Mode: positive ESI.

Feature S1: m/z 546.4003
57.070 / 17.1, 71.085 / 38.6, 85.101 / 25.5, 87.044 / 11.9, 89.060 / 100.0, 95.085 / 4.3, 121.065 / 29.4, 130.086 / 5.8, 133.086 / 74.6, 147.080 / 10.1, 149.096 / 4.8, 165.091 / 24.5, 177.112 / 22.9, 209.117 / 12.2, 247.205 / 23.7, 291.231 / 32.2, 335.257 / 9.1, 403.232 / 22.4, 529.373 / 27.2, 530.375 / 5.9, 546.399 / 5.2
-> The ion is C29H56NO8+. Likely class: Benzene and substituted derivatives. Elutes at 426 s.

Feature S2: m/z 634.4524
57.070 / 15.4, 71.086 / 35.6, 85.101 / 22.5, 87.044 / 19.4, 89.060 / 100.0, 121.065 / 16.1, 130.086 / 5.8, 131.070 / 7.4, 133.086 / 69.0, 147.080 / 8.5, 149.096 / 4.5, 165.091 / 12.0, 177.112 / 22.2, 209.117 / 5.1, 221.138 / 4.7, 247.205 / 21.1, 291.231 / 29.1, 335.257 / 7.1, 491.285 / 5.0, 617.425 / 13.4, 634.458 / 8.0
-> The ion is C33H64NO10+. Elutes at 424 s.

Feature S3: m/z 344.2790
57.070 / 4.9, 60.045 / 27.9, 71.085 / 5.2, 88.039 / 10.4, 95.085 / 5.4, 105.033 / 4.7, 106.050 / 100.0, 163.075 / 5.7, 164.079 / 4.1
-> Level 2: Ser-C16:0 | C19H37NO4 | [M+H]+ | CCCCCCCCCCCCCCCC(=O)NC(CO)C(=O)O Chain isomers are possible. Elutes at 428 s.

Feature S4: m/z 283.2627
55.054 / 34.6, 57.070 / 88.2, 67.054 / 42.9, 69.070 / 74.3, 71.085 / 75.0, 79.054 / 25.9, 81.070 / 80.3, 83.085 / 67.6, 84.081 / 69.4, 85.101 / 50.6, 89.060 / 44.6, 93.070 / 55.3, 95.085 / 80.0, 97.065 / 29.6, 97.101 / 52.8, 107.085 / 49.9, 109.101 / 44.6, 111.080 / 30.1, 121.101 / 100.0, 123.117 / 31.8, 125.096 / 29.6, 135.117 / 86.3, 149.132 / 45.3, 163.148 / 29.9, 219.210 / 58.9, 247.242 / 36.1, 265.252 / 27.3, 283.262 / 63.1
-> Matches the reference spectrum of FA 18:1: C18H34O2, ion [M+H]+. Elutes at 421 s.

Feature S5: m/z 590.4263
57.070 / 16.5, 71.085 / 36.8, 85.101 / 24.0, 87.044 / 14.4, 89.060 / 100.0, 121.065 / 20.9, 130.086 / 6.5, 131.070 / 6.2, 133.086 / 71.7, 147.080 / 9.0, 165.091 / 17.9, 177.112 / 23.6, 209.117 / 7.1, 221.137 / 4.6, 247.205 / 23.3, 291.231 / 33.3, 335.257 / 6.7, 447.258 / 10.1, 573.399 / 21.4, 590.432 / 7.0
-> The ion is C31H60NO9+. Elutes at 424 s.

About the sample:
Source given for the study: built environment
Acquired on: Q Exactive
Sample metadata: method: C18 positive ESI Q Exactive Plus; surface location: WomensRestroom_DoorHandle; material: metal surface swab; setting: office building; extract: 50% ethanol
Data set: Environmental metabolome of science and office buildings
Tags: built environment
MassIVE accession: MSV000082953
